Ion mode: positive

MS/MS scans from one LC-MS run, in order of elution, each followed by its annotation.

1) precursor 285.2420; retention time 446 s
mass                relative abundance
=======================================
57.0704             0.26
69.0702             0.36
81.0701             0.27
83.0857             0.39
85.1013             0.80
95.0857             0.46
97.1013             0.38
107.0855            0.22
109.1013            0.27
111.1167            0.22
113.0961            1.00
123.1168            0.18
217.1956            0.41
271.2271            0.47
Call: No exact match. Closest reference: FA 18:2;O ([M+H]+ 297.2424), shifted by -12.0000 (-C). (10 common, 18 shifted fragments) Ion C17H33O3+, neutral C17H32O3. Treat the relationship as a lead only.
Peak formulas, by exact mass: m/z 123.1168 C9H15+; m/z 113.0961 C7H13O+; m/z 111.1167 C8H15+; m/z 109.1013 C8H13+; m/z 107.0855 C8H11+; m/z 97.1013 C7H13+; m/z 95.0857 C7H11+; m/z 85.1013 C6H13+; m/z 83.0857 C6H11+; m/z 81.0701 C6H9+; m/z 69.0702 C5H9+; m/z 57.0704 C4H9+

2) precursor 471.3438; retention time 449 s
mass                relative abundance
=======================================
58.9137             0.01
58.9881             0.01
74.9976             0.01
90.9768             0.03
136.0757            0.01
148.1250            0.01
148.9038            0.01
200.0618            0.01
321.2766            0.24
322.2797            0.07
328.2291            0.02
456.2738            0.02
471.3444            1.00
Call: Unassigned.

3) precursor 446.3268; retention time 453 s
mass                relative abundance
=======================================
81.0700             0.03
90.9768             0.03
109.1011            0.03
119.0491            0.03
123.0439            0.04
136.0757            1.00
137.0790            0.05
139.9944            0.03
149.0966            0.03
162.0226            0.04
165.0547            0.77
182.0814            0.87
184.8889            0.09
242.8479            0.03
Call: Composition C27H44NO4+; not identified further. Class: Carboxylic acids and derivatives.
Peak formulas, by exact mass: m/z 182.0814 C9H12NO3+; m/z 165.0547 C9H9O3+; m/z 136.0757 C8H10NO+; m/z 123.0439 C7H7O2+

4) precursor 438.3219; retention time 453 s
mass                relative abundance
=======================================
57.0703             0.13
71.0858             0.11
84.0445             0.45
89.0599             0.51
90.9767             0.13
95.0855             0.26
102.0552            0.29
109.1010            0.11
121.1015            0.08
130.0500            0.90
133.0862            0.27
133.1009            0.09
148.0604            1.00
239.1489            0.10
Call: C25H44NO5+; most likely C25H43NO5 as [M+H]+. No structure assigned. Class: Carboxylic acids and derivatives.
Peak formulas, by exact mass: m/z 148.0604 C5H10NO4+; m/z 133.1009 C10H13+; m/z 130.0500 C5H8NO3+; m/z 121.1015 C9H13+; m/z 109.1010 C8H13+; m/z 102.0552 C4H8NO2+; m/z 95.0855 C7H11+; m/z 84.0445 C4H6NO+; m/z 71.0858 C5H11+; m/z 57.0703 C4H9+

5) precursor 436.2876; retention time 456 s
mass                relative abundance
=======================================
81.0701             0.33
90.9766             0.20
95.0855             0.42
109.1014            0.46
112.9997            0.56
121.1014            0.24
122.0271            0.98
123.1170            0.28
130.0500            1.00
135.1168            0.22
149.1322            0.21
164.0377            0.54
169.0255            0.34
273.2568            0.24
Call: C25H42NO3S+; most likely C25H41NO3S as [M+H]+. No structure assigned. Class: Prenol lipids.
Structure candidates for C25H41NO3S [M+H]+, most likely first: 0.48 N-Acetyl-S-geranylgeranyl-cysteine, CC(=O)NC(CSCC=C(C)CCC=C(C)CCC=C(C)CCC=C(C)C)C(=O)O; 0.04 CC(=O)NC(CSC(C=C(C)CCC=C(C)C)CC=C(C)CCC=C(C)C)C(=O)O; 0.48 not listed
Peak formulas, by exact mass: m/z 273.2568 C20H33+; m/z 164.0377 C5H10NO3S+; m/z 149.1322 C11H17+; m/z 135.1168 C10H15+; m/z 130.0500 C5H8NO3+; m/z 123.1170 C9H15+; m/z 122.0271 C3H8NO2S+; m/z 121.1014 C9H13+; m/z 109.1014 C8H13+; m/z 95.0855 C7H11+; m/z 81.0701 C6H9+

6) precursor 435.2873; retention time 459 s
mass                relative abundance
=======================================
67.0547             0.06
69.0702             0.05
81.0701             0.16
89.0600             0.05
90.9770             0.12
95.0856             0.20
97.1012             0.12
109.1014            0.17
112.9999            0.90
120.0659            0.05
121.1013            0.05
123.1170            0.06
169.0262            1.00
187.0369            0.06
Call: C22H44O6P+; most likely C22H43O6P as [M+H]+. No structure assigned.
Structure candidates for C22H43O6P [M+H]+, most likely first: 0.15 CCCCCCCCC=CCCCCCCC=COCC(O)COP(=O)(O)OC (in silico); 0.85 not listed
Peak formulas, by exact mass: m/z 187.0369 C4H12O6P+; m/z 169.0262 C4H10O5P+; m/z 123.1170 C9H15+; m/z 121.1013 C9H13+; m/z 112.9999 CH6O4P+; m/z 109.1014 C8H13+; m/z 97.1012 C7H13+; m/z 95.0856 C7H11+; m/z 81.0701 C6H9+; m/z 69.0702 C5H9+; m/z 67.0547 C5H7+

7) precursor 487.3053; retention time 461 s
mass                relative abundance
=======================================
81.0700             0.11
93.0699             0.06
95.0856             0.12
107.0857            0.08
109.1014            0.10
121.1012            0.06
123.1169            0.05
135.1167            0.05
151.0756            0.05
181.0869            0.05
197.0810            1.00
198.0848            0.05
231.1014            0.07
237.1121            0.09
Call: Composition C29H43O6+; not identified further. Class: Prenol lipids.
Peak formulas, by exact mass: m/z 237.1121 C13H17O4+; m/z 231.1014 C14H15O3+; m/z 197.0810 C10H13O4+; m/z 181.0869 C10H13O3+; m/z 151.0756 C9H11O2+; m/z 135.1167 C10H15+; m/z 123.1169 C9H15+; m/z 121.1012 C9H13+; m/z 109.1014 C8H13+; m/z 107.0857 C8H11+; m/z 95.0856 C7H11+; m/z 93.0699 C7H9+; m/z 81.0700 C6H9+

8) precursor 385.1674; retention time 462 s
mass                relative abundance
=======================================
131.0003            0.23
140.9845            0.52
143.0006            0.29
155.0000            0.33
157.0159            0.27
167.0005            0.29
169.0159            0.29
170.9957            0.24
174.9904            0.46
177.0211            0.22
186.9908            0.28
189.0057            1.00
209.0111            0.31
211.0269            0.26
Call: Not annotated.

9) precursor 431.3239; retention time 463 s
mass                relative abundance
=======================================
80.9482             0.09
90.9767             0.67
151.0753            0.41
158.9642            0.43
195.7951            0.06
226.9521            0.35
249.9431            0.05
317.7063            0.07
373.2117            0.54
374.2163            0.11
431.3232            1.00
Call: Unknown.

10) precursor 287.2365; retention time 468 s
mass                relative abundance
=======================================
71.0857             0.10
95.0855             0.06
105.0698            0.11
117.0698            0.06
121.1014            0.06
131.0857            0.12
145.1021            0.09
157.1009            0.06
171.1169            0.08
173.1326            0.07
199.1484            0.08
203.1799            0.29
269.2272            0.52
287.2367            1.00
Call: Composition C20H31O+; not identified further.
Peak formulas, by exact mass: m/z 287.2367 C20H31O+ (precursor); m/z 269.2272 C20H29+; m/z 203.1799 C15H23+; m/z 199.1484 C15H19+; m/z 173.1326 C13H17+; m/z 171.1169 C13H15+; m/z 157.1009 C12H13+; m/z 145.1021 C11H13+; m/z 131.0857 C10H11+; m/z 121.1014 C9H13+; m/z 117.0698 C9H9+; m/z 105.0698 C8H9+; m/z 95.0855 C7H11+; m/z 71.0857 C5H11+

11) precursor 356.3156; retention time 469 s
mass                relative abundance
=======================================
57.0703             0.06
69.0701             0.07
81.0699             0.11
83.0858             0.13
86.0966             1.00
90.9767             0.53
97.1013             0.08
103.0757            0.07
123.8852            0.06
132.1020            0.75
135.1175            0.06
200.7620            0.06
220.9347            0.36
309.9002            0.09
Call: C21H42NO3+; most likely C21H41NO3 as [M+H]+. No structure assigned. Class: Carboxylic acids and derivatives.
Peak formulas, by exact mass: m/z 135.1175 C10H15+; m/z 132.1020 C6H14NO2+; m/z 103.0757 C5H11O2+; m/z 97.1013 C7H13+; m/z 86.0966 C5H12N+; m/z 83.0858 C6H11+; m/z 81.0699 C6H9+; m/z 69.0701 C5H9+; m/z 57.0703 C4H9+

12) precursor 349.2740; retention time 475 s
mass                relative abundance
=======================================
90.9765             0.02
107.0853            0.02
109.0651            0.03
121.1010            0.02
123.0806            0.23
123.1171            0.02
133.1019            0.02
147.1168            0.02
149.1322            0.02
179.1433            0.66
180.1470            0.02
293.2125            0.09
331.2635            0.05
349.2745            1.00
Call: Composition C22H37O3+; not identified further.
Peak formulas, by exact mass: m/z 349.2745 C22H37O3+ (precursor); m/z 331.2635 C22H35O2+; m/z 293.2125 C18H29O3+; m/z 179.1433 C12H19O+; m/z 123.0806 C8H11O+

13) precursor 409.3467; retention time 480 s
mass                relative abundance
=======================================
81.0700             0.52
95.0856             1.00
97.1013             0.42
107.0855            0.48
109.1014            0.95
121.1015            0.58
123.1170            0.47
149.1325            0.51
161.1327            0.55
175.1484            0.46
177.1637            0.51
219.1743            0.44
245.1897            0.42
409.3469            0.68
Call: Composition C29H45O+; not identified further.
Peak formulas, by exact mass: m/z 409.3469 C29H45O+ (precursor); m/z 245.1897 C17H25O+; m/z 219.1743 C15H23O+; m/z 177.1637 C13H21+; m/z 175.1484 C13H19+; m/z 161.1327 C12H17+; m/z 149.1325 C11H17+; m/z 123.1170 C9H15+; m/z 121.1015 C9H13+; m/z 109.1014 C8H13+; m/z 107.0855 C8H11+; m/z 97.1013 C7H13+; m/z 95.0856 C7H11+; m/z 81.0700 C6H9+

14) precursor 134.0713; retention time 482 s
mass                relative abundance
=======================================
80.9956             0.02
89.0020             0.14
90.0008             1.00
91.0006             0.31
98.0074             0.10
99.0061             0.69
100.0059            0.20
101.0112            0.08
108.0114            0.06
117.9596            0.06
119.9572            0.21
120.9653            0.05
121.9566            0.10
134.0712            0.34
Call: No annotation.

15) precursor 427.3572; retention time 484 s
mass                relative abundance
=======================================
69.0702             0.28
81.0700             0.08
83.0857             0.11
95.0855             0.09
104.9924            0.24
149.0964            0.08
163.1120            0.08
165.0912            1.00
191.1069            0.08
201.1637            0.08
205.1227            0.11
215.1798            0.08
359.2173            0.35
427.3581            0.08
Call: Composition C29H47O2+; not identified further. Class: Prenol lipids.
Peak formulas, by exact mass: m/z 427.3581 C29H47O2+ (precursor); m/z 215.1798 C16H23+; m/z 205.1227 C13H17O2+; m/z 201.1637 C15H21+; m/z 191.1069 C12H15O2+; m/z 165.0912 C10H13O2+; m/z 163.1120 C11H15O+; m/z 149.0964 C10H13O+; m/z 95.0855 C7H11+; m/z 83.0857 C6H11+; m/z 81.0700 C6H9+; m/z 69.0702 C5H9+

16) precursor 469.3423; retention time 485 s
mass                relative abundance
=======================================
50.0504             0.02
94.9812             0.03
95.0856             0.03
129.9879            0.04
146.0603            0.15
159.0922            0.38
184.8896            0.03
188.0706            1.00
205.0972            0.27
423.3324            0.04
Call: C29H45N2O3+; most likely C29H44N2O3 as [M+H]+. No structure assigned. Class: Carboxylic acids and derivatives.
Peak formulas, by exact mass: m/z 205.0972 C11H13N2O2+; m/z 188.0706 C11H10NO2+; m/z 159.0922 C10H11N2+; m/z 146.0603 C9H8NO+

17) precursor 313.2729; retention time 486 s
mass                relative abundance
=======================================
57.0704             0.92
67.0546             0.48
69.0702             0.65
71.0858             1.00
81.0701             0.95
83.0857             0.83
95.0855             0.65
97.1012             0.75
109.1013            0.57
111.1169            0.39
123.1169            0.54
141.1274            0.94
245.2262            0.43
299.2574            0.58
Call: Composition C19H37O3+; not identified further. Class: Fatty Acyls.
Peak formulas, by exact mass: m/z 299.2574 C18H35O3+; m/z 245.2262 C18H29+; m/z 141.1274 C9H17O+; m/z 123.1169 C9H15+; m/z 111.1169 C8H15+; m/z 109.1013 C8H13+; m/z 97.1012 C7H13+; m/z 95.0855 C7H11+; m/z 83.0857 C6H11+; m/z 81.0701 C6H9+; m/z 71.0858 C5H11+; m/z 69.0702 C5H9+; m/z 67.0546 C5H7+; m/z 57.0704 C4H9+

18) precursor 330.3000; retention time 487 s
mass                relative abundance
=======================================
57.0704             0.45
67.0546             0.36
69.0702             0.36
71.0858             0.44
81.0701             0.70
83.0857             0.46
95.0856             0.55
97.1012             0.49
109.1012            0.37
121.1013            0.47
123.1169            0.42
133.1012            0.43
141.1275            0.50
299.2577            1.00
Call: Composition C19H40NO3+; not identified further.
Peak formulas, by exact mass: m/z 299.2577 C18H35O3+; m/z 141.1275 C9H17O+; m/z 133.1012 C10H13+; m/z 123.1169 C9H15+; m/z 121.1013 C9H13+; m/z 109.1012 C8H13+; m/z 97.1012 C7H13+; m/z 95.0856 C7H11+; m/z 83.0857 C6H11+; m/z 81.0701 C6H9+; m/z 71.0858 C5H11+; m/z 69.0702 C5H9+; m/z 67.0546 C5H7+; m/z 57.0704 C4H9+

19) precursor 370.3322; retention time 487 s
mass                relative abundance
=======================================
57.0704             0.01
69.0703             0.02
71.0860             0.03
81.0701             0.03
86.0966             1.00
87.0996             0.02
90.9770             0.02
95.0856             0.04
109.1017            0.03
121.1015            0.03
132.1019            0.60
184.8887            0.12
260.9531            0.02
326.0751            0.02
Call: C22H44NO3+; most likely C22H43NO3 as [M+H]+. No structure assigned. Class: Carboxylic acids and derivatives.
Structure candidates for C22H43NO3 [M+H]+, most likely first: 0.30 Leu-C16:0, CCCCCCCCCCCCCCCC(=O)NC(CC(C)C)C(=O)O; 0.09 N-Palmitoyl isoleucine, CCCCCCCCCCCCCCCC(=O)NC(C(=O)O)C(C)CC; 0.61 not listed
Peak formulas, by exact mass: m/z 132.1019 C6H14NO2+; m/z 86.0966 C5H12N+

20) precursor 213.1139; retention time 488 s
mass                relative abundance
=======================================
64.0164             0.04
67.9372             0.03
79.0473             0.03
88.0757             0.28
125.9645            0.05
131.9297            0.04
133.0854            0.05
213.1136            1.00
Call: Not annotated.

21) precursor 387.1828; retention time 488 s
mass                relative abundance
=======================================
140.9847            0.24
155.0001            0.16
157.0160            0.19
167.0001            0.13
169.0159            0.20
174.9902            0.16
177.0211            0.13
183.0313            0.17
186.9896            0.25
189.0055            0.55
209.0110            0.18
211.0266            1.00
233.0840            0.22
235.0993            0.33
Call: No annotation.

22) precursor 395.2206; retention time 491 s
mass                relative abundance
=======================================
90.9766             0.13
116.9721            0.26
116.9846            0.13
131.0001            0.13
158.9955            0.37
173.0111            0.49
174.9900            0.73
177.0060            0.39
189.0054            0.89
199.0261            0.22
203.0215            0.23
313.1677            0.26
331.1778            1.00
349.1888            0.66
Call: Unassigned.

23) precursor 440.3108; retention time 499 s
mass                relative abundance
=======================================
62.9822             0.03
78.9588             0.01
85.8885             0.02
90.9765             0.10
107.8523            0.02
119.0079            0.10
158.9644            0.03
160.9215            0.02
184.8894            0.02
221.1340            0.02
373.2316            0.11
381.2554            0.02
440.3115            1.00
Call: No confident match or formula.

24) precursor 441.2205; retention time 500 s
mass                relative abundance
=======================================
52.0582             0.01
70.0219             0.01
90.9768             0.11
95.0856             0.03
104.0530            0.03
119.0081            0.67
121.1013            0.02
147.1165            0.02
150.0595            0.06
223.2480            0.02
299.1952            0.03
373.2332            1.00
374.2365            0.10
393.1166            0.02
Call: Unknown.

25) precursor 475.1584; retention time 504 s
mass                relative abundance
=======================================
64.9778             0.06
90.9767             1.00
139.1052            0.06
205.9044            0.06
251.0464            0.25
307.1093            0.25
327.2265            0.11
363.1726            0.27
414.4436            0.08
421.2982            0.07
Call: No confident match or formula.

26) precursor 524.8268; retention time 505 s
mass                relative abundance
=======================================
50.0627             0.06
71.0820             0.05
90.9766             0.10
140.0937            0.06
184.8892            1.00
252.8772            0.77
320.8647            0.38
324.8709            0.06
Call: Unassigned.

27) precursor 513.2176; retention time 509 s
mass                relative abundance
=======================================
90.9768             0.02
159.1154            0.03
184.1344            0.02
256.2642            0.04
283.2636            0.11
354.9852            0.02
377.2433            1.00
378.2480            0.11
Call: Unassigned.

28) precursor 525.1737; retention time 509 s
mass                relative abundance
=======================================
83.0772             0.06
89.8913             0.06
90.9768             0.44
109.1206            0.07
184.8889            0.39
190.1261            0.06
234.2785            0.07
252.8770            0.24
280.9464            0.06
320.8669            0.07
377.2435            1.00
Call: Not annotated.

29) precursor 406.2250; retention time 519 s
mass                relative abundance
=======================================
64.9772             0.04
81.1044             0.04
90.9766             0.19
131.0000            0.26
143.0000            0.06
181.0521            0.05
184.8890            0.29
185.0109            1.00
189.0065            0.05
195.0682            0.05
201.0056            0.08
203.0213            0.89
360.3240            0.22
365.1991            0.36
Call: Not annotated.

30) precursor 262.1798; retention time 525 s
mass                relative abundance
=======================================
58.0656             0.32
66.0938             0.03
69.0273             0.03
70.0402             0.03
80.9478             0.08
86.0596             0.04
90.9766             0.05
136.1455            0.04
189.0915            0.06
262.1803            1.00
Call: Composition C16H24NO2+; not identified further.
Peak formulas, by exact mass: m/z 262.1803 C16H24NO2+ (precursor); m/z 189.0915 C12H13O2+; m/z 86.0596 C4H8NO+; m/z 58.0656 C3H8N+
